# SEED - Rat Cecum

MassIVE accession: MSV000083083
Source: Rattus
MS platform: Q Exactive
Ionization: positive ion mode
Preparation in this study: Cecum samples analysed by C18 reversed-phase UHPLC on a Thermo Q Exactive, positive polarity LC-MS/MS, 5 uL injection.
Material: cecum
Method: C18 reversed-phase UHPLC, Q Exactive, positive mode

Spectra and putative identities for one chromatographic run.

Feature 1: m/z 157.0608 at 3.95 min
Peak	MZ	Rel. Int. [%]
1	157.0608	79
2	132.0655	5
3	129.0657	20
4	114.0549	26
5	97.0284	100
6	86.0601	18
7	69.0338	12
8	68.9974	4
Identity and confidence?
Composition C6H9N2O3+; not identified further. Class: Diazines. Possibly formed in the source. Estimated probability 1.00.
Assigned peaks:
- m/z 157.0608 precursor
- m/z 129.0657 C5H9N2O2+
- m/z 114.0549 C5H8NO2+
- m/z 97.0284 C5H5O2+
- m/z 86.0601 C4H8NO+
- m/z 69.0338 C4H5O+
- m/z 68.9974 C3HO2+

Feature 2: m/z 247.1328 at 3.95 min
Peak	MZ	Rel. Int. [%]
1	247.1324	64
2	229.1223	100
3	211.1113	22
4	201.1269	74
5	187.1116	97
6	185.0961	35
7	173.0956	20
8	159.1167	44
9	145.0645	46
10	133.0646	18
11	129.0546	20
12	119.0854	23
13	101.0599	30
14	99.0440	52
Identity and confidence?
Composition C15H19O3+; not identified further. Estimated probability 1.00.
Assigned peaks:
- m/z 247.1324 precursor
- m/z 229.1223 C15H17O2+
- m/z 211.1113 C15H15O+
- m/z 201.1269 C14H17O+
- m/z 187.1116 C13H15O+
- m/z 185.0961 C13H13O+
- m/z 173.0956 C12H13O+
- m/z 159.1167 C12H15+
- m/z 145.0645 C10H9O+
- m/z 133.0646 C9H9O+
- m/z 129.0546 C6H9O3+
- m/z 119.0854 C9H11+
- m/z 101.0599 C5H9O2+
- m/z 99.0440 C5H7O2+

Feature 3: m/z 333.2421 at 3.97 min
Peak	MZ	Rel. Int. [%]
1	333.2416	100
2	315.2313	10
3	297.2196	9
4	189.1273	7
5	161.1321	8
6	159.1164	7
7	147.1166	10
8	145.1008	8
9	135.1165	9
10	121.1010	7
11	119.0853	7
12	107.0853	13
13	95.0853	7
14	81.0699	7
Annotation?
C21H33O3+; most likely C21H32O3 as [M+H]+. No structure assigned. Estimated probability 0.83.
Assigned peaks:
- m/z 333.2416 precursor
- m/z 315.2313 C21H31O2+
- m/z 189.1273 C13H17O+
- m/z 161.1321 C12H17+
- m/z 159.1164 C12H15+
- m/z 147.1166 C11H15+
- m/z 145.1008 C11H13+
- m/z 135.1165 C10H15+
- m/z 121.1010 C9H13+
- m/z 119.0853 C9H11+
- m/z 107.0853 C8H11+
- m/z 95.0853 C7H11+
- m/z 81.0699 C6H9+
Chance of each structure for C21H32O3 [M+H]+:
- Alfaxalone, CC(=O)C1CCC2C3CCC4CC(O)CCC4(C)C3C(=O)CC12C 0.24
- CC(=O)C1CCC2C3CCC4CCC(O)CC4(C)C3C(=O)CC12C 0.06
- CC(=O)C1CCC2C3CCC4CCCC(O)C4(C)C3C(=O)CC12C 0.05
- CC(=O)C1CCC2C3CCC4CC(O)C(=O)CC4(C)C3CCC12C 0.05
- CC(=O)C1CCC2(C)C(CCC3C4CCC(=O)OC4(C)CCC32)C1 (in silico) 0.03
- something else 0.57

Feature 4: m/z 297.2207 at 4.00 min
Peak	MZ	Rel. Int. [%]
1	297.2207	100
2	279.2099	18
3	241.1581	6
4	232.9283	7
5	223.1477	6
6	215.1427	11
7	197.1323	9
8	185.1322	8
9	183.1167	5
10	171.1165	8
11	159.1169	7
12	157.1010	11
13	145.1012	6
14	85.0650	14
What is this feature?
Composition C21H29O+; not identified further. Class: Steroids and steroid derivatives. Estimated probability 0.99.
Assigned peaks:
- m/z 297.2207 precursor
- m/z 279.2099 C21H27+
- m/z 241.1581 C17H21O+
- m/z 223.1477 C17H19+
- m/z 215.1427 C15H19O+
- m/z 197.1323 C15H17+
- m/z 185.1322 C14H17+
- m/z 183.1167 C14H15+
- m/z 171.1165 C13H15+
- m/z 159.1169 C12H15+
- m/z 157.1010 C12H13+
- m/z 145.1012 C11H13+
- m/z 85.0650 C5H9O+

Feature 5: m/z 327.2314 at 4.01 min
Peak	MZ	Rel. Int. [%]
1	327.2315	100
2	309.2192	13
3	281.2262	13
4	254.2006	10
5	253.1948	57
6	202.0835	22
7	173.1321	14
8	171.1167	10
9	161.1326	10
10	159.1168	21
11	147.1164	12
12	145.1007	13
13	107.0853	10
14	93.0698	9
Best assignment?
Composition C22H31O2+; not identified further. Estimated probability 1.00.
Assigned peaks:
- m/z 327.2315 precursor
- m/z 281.2262 C21H29+
- m/z 253.1948 C19H25+
- m/z 173.1321 C13H17+
- m/z 171.1167 C13H15+
- m/z 161.1326 C12H17+
- m/z 159.1168 C12H15+
- m/z 147.1164 C11H15+
- m/z 145.1007 C11H13+
- m/z 107.0853 C8H11+
- m/z 93.0698 C7H9+

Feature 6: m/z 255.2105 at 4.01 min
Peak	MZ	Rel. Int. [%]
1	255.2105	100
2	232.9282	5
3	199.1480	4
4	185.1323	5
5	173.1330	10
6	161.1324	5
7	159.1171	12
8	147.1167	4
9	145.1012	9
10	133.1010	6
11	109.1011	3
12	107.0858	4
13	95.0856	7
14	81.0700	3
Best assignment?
Composition C19H27+; not identified further. Estimated probability 1.00.
Assigned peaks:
- m/z 255.2105 precursor
- m/z 199.1480 C15H19+
- m/z 185.1323 C14H17+
- m/z 173.1330 C13H17+
- m/z 161.1324 C12H17+
- m/z 159.1171 C12H15+
- m/z 147.1167 C11H15+
- m/z 145.1012 C11H13+
- m/z 133.1010 C10H13+
- m/z 109.1011 C8H13+
- m/z 107.0858 C8H11+
- m/z 95.0856 C7H11+
- m/z 81.0700 C6H9+
Chance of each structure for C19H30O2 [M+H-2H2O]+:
- CC12C=CCC1C1C(O)CC3CC(O)CCC3(C)C1CC2 0.10
- something else 0.90

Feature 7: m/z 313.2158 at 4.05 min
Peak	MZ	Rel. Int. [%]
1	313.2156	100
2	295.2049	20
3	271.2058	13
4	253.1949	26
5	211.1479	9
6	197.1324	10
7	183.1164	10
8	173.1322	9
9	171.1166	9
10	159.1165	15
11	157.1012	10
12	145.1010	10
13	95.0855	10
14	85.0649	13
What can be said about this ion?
Composition C21H29O2+; not identified further. Estimated probability 1.00.
Assigned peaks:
- m/z 313.2156 precursor
- m/z 295.2049 C21H27O+
- m/z 271.2058 C19H27O+
- m/z 253.1949 C19H25+
- m/z 211.1479 C16H19+
- m/z 197.1324 C15H17+
- m/z 183.1164 C14H15+
- m/z 173.1322 C13H17+
- m/z 171.1166 C13H15+
- m/z 159.1165 C12H15+
- m/z 157.1012 C12H13+
- m/z 145.1010 C11H13+
- m/z 95.0855 C7H11+
- m/z 85.0649 C5H9O+
Chance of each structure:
- dydrogesterone, CC(=O)C1CCC2C3C=CC4=CC(=O)CCC4(C)C3CCC12C as [M+H]+ 0.10
- 11alpha,12alpha-Epoxy-5beta-pregnane-3,20-dione, CC(=O)C1CCC2C3CCC4CC(=O)CCC4(C)C3C3OC3C12C as [M+H-H2O]+ 0.07
- CC(=O)C1CCC2C3=CCC4CC(=O)CCC4(C)C3CC(O)C12C as [M+H-H2O]+ (in silico) 0.03
- something else 0.80

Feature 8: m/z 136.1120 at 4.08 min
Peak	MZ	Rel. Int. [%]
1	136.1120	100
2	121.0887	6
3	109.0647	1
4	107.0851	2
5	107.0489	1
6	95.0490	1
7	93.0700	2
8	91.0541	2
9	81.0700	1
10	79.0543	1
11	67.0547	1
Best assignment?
Composition C9H14N+; not identified further. Estimated probability 1.00.
Assigned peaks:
- m/z 136.1120 precursor
- m/z 121.0887 C8H11N+•
- m/z 107.0851 C8H11+
- m/z 93.0700 C7H9+
- m/z 91.0541 C7H7+
- m/z 81.0700 C6H9+
- m/z 79.0543 C6H7+
- m/z 67.0547 C5H7+

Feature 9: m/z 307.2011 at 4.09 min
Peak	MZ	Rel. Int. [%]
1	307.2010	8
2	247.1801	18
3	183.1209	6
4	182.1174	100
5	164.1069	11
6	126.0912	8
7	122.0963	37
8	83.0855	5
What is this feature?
Tentative composition C17H27N2O3+. Estimated probability 0.51.
Assigned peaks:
- m/z 307.2010 precursor
- m/z 247.1801 C15H23N2O+
- m/z 182.1174 C10H16NO2+
- m/z 164.1069 C10H14NO+
- m/z 126.0912 C7H12NO+
- m/z 122.0963 C8H12N+
- m/z 83.0855 C6H11+

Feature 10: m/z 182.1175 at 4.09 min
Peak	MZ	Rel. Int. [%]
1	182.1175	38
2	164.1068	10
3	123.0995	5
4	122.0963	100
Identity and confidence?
Composition C10H16NO2+; not identified further. Estimated probability 1.00.
Assigned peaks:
- m/z 182.1175 precursor
- m/z 164.1068 C10H14NO+
- m/z 122.0963 C8H12N+

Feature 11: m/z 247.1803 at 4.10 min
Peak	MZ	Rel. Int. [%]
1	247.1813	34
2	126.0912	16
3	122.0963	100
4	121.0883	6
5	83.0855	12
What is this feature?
Composition C15H23N2O+; not identified further. Estimated probability 0.98.
Assigned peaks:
- m/z 247.1813 precursor
- m/z 126.0912 C7H12NO+
- m/z 122.0963 C8H12N+
- m/z 83.0855 C6H11+

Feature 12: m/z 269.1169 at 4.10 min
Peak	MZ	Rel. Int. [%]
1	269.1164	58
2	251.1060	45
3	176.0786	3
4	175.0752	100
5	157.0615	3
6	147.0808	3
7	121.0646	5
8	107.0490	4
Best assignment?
Composition C17H17O3+; not identified further. Estimated probability 1.00.
Assigned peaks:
- m/z 269.1164 precursor
- m/z 251.1060 C17H15O2+
- m/z 175.0752 C11H11O2+
- m/z 121.0646 C8H9O+
- m/z 107.0490 C7H7O+

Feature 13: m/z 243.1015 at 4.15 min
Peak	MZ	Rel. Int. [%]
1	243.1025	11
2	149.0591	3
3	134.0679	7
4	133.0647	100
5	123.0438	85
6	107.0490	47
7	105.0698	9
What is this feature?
C15H14O3, seen as [M+H]+. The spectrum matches Equol, Oc1ccc(C2COc3cc(O)ccc3C2)cc1 (MSI level 2). Regioisomers cannot be ruled out by MS2.
Assigned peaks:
- m/z 243.1025 precursor
- m/z 149.0591 C9H9O2+
- m/z 133.0647 C9H9O+
- m/z 123.0438 C7H7O2+
- m/z 107.0490 C7H7O+ hydroxybenzyl
- m/z 105.0698 C8H9+

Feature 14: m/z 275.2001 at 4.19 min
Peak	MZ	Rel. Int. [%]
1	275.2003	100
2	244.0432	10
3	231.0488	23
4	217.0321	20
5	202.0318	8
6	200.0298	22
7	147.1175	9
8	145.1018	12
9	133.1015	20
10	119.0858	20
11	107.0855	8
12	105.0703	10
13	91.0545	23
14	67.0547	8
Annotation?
Composition C18H27O2+; not identified further. Estimated probability 0.99.
Assigned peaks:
- m/z 275.2003 precursor
- m/z 147.1175 C11H15+
- m/z 145.1018 C11H13+
- m/z 133.1015 C10H13+
- m/z 119.0858 C9H11+
- m/z 107.0855 C8H11+
- m/z 105.0703 C8H9+
- m/z 91.0545 C7H7+
- m/z 67.0547 C5H7+

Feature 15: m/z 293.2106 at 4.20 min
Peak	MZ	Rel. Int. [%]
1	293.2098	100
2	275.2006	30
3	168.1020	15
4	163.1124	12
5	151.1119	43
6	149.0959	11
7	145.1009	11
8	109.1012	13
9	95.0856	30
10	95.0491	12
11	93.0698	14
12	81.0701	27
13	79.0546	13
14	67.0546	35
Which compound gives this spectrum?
Composition C18H29O3+; not identified further. Estimated probability 1.00.
Assigned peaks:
- m/z 293.2098 precursor
- m/z 275.2006 C18H27O2+
- m/z 163.1124 C11H15O+
- m/z 151.1119 C10H15O+
- m/z 149.0959 C10H13O+
- m/z 145.1009 C11H13+
- m/z 109.1012 C8H13+
- m/z 95.0856 C7H11+
- m/z 95.0491 C6H7O+
- m/z 93.0698 C7H9+
- m/z 81.0701 C6H9+
- m/z 79.0546 C6H7+
- m/z 67.0546 C5H7+

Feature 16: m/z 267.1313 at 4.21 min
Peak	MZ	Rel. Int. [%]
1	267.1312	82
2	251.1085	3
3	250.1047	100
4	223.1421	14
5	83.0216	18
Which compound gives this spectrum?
C11H20N2NaO4+; most likely C11H20N2O4 as [M+Na]+. No structure assigned. Estimated probability 0.98.
Assigned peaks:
- m/z 267.1312 precursor
- m/z 250.1047 C11H17NNaO4+
- m/z 223.1421 C10H20N2NaO2+
Chance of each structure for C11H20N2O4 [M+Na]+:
- 2-(carbamoylcarbamoyl)-2-ethyl-3-methylhexanoic acid, CCCC(C)C(CC)(C(=O)O)C(=O)NC(N)=O 0.25
- something else 0.75

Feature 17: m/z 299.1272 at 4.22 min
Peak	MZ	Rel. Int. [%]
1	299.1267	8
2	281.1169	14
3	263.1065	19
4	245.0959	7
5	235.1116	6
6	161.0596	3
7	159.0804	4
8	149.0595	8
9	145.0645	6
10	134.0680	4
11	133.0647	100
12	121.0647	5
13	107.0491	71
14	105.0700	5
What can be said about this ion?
C18H18O4, seen as [M+H]+. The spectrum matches Enterolactone, O=C1OCC(Cc2cccc(O)c2)C1Cc1cccc(O)c1 (MSI level 2). A positional isomer or stereoisomer could give the same spectrum.
Assigned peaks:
- m/z 299.1267 precursor
- m/z 281.1169 C18H17O3+
- m/z 263.1065 C18H15O2+
- m/z 245.0959 C18H13O+
- m/z 235.1116 C17H15O+
- m/z 161.0596 C10H9O2+
- m/z 159.0804 C11H11O+
- m/z 149.0595 C9H9O2+
- m/z 145.0645 C10H9O+
- m/z 133.0647 C9H9O+
- m/z 121.0647 C8H9O+
- m/z 107.0491 C7H7O+
- m/z 105.0700 C8H9+

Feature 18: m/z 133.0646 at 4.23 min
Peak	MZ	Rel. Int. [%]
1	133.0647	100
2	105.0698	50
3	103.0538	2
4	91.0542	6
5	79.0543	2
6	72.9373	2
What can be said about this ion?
Composition C9H9O+; not identified further. Estimated probability 1.00.
Assigned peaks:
- m/z 133.0647 precursor
- m/z 105.0698 C8H9+
- m/z 91.0542 C7H7+
- m/z 79.0543 C6H7+

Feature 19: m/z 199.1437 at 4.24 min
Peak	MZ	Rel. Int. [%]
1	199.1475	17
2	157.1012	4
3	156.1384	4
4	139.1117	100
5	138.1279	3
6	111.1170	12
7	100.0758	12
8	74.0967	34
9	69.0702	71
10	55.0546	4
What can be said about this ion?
C10H19N2O2+; most likely C10H18N2O2 as [M+H]+. No structure assigned. Estimated probability 0.95.
Assigned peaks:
- m/z 156.1384 C9H18NO+
- m/z 139.1117 C9H15O+
- m/z 111.1170 C8H15+
- m/z 100.0758 C5H10NO+
- m/z 74.0967 C4H12N+
- m/z 69.0702 C5H9+
- m/z 55.0546 C4H7+
Chance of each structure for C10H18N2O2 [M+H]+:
- N-carbamoyl-2-ethylideneheptanamide, CC=C(CCCCC)C(=O)NC(N)=O 0.09
- 2-amino-5-hexyl-5-methyl-1,3-oxazol-4-one, CCCCCCC1(C)OC(N)=NC1=O 0.09
- something else 0.82

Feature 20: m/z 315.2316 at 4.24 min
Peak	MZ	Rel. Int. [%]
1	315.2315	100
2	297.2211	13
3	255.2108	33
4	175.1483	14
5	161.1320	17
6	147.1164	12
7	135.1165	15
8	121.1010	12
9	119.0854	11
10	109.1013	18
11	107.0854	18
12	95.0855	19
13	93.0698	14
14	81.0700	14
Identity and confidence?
Composition C21H31O2+; not identified further. Estimated probability 1.00.
Assigned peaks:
- m/z 315.2315 precursor
- m/z 297.2211 C21H29O+
- m/z 255.2108 C19H27+
- m/z 175.1483 C13H19+
- m/z 161.1320 C12H17+
- m/z 147.1164 C11H15+
- m/z 135.1165 C10H15+
- m/z 121.1010 C9H13+
- m/z 119.0854 C9H11+
- m/z 109.1013 C8H13+
- m/z 107.0854 C8H11+
- m/z 95.0855 C7H11+
- m/z 93.0698 C7H9+
- m/z 81.0700 C6H9+

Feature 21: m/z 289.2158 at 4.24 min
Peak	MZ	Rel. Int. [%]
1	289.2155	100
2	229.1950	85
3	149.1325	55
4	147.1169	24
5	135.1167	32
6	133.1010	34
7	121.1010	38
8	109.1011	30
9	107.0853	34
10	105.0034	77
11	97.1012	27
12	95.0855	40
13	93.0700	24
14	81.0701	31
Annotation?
Composition C19H29O2+; not identified further. Estimated probability 1.00.
Assigned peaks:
- m/z 289.2155 precursor
- m/z 229.1950 C17H25+
- m/z 149.1325 C11H17+
- m/z 147.1169 C11H15+
- m/z 135.1167 C10H15+
- m/z 133.1010 C10H13+
- m/z 121.1010 C9H13+
- m/z 109.1011 C8H13+
- m/z 107.0853 C8H11+
- m/z 97.1012 C7H13+
- m/z 95.0855 C7H11+
- m/z 93.0700 C7H9+
- m/z 81.0701 C6H9+
Chance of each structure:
- Oxandrolone, CC12COC(=O)CC1CCC1C2CCC2(C)C1CCC2(C)O as [M+H-H2O]+ 0.14
- CC1(C)CCC2=C1CCC1C2CCC2CC(=O)OCC21C as [M+H]+ 0.09
- something else 0.77

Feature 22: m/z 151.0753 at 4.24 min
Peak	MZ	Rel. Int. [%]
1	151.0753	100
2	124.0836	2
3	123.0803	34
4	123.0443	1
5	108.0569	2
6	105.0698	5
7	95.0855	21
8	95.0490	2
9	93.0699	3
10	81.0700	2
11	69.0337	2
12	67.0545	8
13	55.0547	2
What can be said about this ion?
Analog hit: 4-Methylcatechol | Cc1ccc(O)c(O)c1 | [M+H]+ | delta +26.0157 | +C2H2. So [M+H]+ of C9H10O2. Most simply C2H2 more (two carbons and a double bond), position undetermined. The link is tentative.
Assigned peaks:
- m/z 151.0753 precursor
- m/z 123.0803 C8H11O+
- m/z 105.0698 C8H9+
- m/z 95.0855 C7H11+
- m/z 95.0490 C6H7O+
- m/z 93.0699 C7H9+
- m/z 81.0700 C6H9+
- m/z 69.0337 C4H5O+
- m/z 67.0545 C5H7+
- m/z 55.0547 C4H7+

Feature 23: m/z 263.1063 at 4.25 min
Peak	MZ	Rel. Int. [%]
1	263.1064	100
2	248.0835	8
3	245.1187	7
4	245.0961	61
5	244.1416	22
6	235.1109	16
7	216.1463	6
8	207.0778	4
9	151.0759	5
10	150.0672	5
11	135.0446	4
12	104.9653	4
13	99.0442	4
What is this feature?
Composition C18H15O2+; not identified further. Estimated probability 0.99.
Assigned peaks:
- m/z 263.1064 precursor
- m/z 248.0835 C17H12O2+•
- m/z 245.0961 C18H13O+
- m/z 235.1109 C17H15O+
- m/z 135.0446 C8H7O2+
- m/z 99.0442 C5H7O2+

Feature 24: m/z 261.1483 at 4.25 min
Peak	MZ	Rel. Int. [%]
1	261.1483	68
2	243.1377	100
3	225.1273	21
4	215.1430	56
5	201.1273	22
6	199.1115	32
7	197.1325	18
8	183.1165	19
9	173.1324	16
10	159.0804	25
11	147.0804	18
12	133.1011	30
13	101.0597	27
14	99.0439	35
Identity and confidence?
C16H21O3+; most likely C16H20O3 as [M+H]+. No structure assigned. Estimated probability 0.81.
Assigned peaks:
- m/z 261.1483 precursor
- m/z 243.1377 C16H19O2+
- m/z 225.1273 C16H17O+
- m/z 215.1430 C15H19O+
- m/z 201.1273 C14H17O+
- m/z 199.1115 C14H15O+
- m/z 197.1325 C15H17+
- m/z 183.1165 C14H15+
- m/z 173.1324 C13H17+
- m/z 159.0804 C11H11O+
- m/z 147.0804 C10H11O+
- m/z 133.1011 C10H13+
- m/z 101.0597 C5H9O2+
- m/z 99.0439 C5H7O2+
Chance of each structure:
- CC(O)C=CC1C=CC(=O)C1=CCCCCCC(=O)O as [M+H-H2O]+ 0.07
- CC=CCC1C=CC(=O)C1=CCC1CCCC(=O)O1 as [M+H]+ 0.05
- something else 0.88

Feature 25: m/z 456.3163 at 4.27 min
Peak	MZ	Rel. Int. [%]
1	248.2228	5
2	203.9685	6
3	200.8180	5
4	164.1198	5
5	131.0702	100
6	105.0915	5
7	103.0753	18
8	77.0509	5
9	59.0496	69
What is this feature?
C21H46NO9+; most likely C21H42O9 as [M+NH4]+. No structure assigned. Estimated probability 0.97.
Assigned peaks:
- m/z 248.2228 C13H30NO3+
- m/z 131.0702 C6H11O3+
- m/z 105.0915 C5H13O2+
- m/z 103.0753 C5H11O2+
- m/z 59.0496 C3H7O+
Chance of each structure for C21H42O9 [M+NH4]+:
- CC(O)COC(C)COC(C)COC(C)COC(C)COC(C)COC(C)C(=O)O (in silico) 0.15
- CC(O)COC(C)COC(C)COC(C)COC(C)COC(C)COCCC(=O)O 0.05
- something else 0.80

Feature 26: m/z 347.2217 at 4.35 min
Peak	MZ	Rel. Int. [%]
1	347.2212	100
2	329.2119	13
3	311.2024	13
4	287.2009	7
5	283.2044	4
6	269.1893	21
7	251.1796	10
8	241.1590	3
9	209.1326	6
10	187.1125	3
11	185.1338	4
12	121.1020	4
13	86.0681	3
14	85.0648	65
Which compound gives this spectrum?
C21H31O4+; most likely C21H30O4 as [M+H]+. No structure assigned. Estimated probability 0.96.
Assigned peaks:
- m/z 347.2212 precursor
- m/z 329.2119 C21H29O3+
- m/z 287.2009 C19H27O2+
- m/z 269.1893 C19H25O+
- m/z 251.1796 C19H23+
- m/z 241.1590 C17H21O+
- m/z 187.1125 C13H15O+
- m/z 121.1020 C9H13+
- m/z 85.0648 C5H9O+
Chance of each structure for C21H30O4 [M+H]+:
- CC(=O)C1CCC2C3=CC(=O)C4CC(O)CCC4(C)C3C(O)CC12C 0.11
- CC(=O)C1CCC2C3=CC(=O)C4CC(O)C(O)CC4(C)C3CCC12C 0.06
- CC(=O)C1CCC2C3C(=O)C=C4CC(O)CCC4(C)C3C(O)CC12C 0.05
- CC(=O)C1CCC2C3CC(O)C4=CC(=O)CC(O)C4(C)C3CCC12C 0.04
- something else 0.74

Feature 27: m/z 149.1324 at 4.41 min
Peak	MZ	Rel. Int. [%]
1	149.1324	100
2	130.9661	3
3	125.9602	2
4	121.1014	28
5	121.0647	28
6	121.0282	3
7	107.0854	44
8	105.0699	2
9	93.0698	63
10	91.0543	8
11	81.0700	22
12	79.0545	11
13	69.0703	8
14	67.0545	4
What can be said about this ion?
Composition C11H17+; not identified further. Estimated probability 1.00.
Assigned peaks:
- m/z 149.1324 precursor
- m/z 121.1014 C9H13+
- m/z 107.0854 C8H11+
- m/z 93.0698 C7H9+
- m/z 91.0543 C7H7+
- m/z 81.0700 C6H9+
- m/z 79.0545 C6H7+
- m/z 69.0703 C5H9+
- m/z 67.0545 C5H7+

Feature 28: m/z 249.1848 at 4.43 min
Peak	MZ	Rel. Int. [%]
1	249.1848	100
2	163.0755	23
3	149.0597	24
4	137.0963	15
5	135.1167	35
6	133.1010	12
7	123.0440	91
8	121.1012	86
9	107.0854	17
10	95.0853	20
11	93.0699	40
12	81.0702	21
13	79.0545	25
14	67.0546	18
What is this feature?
Composition C16H25O2+; not identified further. Estimated probability 1.00.
Assigned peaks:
- m/z 249.1848 precursor
- m/z 163.0755 C10H11O2+
- m/z 149.0597 C9H9O2+
- m/z 137.0963 C9H13O+
- m/z 135.1167 C10H15+
- m/z 133.1010 C10H13+
- m/z 123.0440 C7H7O2+
- m/z 121.1012 C9H13+
- m/z 107.0854 C8H11+
- m/z 95.0853 C7H11+
- m/z 93.0699 C7H9+
- m/z 81.0702 C6H9+
- m/z 79.0545 C6H7+
- m/z 67.0546 C5H7+

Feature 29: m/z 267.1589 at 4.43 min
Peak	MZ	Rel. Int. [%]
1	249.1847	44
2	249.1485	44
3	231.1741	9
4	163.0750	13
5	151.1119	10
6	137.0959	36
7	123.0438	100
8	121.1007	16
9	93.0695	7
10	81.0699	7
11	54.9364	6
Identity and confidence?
C15H23O4+; most likely C15H22O4 as [M+H]+. No structure assigned. Estimated probability 0.96.
Assigned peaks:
- m/z 249.1485 C15H21O3+
- m/z 163.0750 C10H11O2+
- m/z 151.1119 C10H15O+
- m/z 137.0959 C9H13O+
- m/z 123.0438 C7H7O2+
- m/z 121.1007 C9H13+
- m/z 93.0695 C7H9+
- m/z 81.0699 C6H9+
Chance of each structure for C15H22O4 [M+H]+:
- O=C(O)CCCCCCCCc1ccc(O)c(O)c1 0.22
- O=C(O)CCCCCCCCc1cc(O)cc(O)c1 (in silico) 0.03
- something else 0.75

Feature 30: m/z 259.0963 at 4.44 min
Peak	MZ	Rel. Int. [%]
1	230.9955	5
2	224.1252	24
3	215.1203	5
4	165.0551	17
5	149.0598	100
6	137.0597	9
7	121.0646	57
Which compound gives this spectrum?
Composition C15H15O4+; not identified further. Estimated probability 1.00.
Assigned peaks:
- m/z 165.0551 C9H9O3+
- m/z 149.0598 C9H9O2+
- m/z 137.0597 C8H9O2+
- m/z 121.0646 C8H9O+

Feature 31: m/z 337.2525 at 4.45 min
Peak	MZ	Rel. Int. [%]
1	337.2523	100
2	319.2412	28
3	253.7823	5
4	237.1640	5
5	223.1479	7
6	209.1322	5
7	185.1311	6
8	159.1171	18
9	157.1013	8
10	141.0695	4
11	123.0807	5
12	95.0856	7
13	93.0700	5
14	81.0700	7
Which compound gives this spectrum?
Tentative composition C24H33O+. Estimated probability 0.88.
Assigned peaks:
- m/z 337.2523 precursor
- m/z 319.2412 C24H31+
- m/z 237.1640 C18H21+
- m/z 223.1479 C17H19+
- m/z 209.1322 C16H17+
- m/z 159.1171 C12H15+
- m/z 157.1013 C12H13+
- m/z 141.0695 C11H9+
- m/z 123.0807 C8H11O+
- m/z 95.0856 C7H11+
- m/z 93.0700 C7H9+
- m/z 81.0700 C6H9+

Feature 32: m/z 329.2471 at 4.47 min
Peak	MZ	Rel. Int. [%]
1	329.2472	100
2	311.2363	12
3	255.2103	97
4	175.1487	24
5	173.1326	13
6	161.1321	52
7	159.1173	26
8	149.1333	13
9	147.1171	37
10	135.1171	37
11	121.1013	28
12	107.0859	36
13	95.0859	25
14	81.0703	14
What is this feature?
Composition C22H33O2+; not identified further. Estimated probability 1.00.
Assigned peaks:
- m/z 329.2472 precursor
- m/z 311.2363 C22H31O+
- m/z 255.2103 C19H27+
- m/z 175.1487 C13H19+
- m/z 173.1326 C13H17+
- m/z 161.1321 C12H17+
- m/z 159.1173 C12H15+
- m/z 149.1333 C11H17+
- m/z 147.1171 C11H15+
- m/z 135.1171 C10H15+
- m/z 121.1013 C9H13+
- m/z 107.0859 C8H11+
- m/z 95.0859 C7H11+
- m/z 81.0703 C6H9+

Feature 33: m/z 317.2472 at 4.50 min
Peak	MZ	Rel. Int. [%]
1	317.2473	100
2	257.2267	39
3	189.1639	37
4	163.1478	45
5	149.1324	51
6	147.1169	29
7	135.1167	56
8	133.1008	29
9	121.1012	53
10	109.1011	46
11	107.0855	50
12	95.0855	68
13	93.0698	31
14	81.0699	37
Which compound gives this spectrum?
Composition C21H33O2+; not identified further. Estimated probability 1.00.
Assigned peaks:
- m/z 317.2473 precursor
- m/z 257.2267 C19H29+
- m/z 189.1639 C14H21+
- m/z 163.1478 C12H19+
- m/z 149.1324 C11H17+
- m/z 147.1169 C11H15+
- m/z 135.1167 C10H15+
- m/z 133.1008 C10H13+
- m/z 121.1012 C9H13+
- m/z 109.1011 C8H13+
- m/z 107.0855 C8H11+
- m/z 95.0855 C7H11+
- m/z 93.0698 C7H9+
- m/z 81.0699 C6H9+
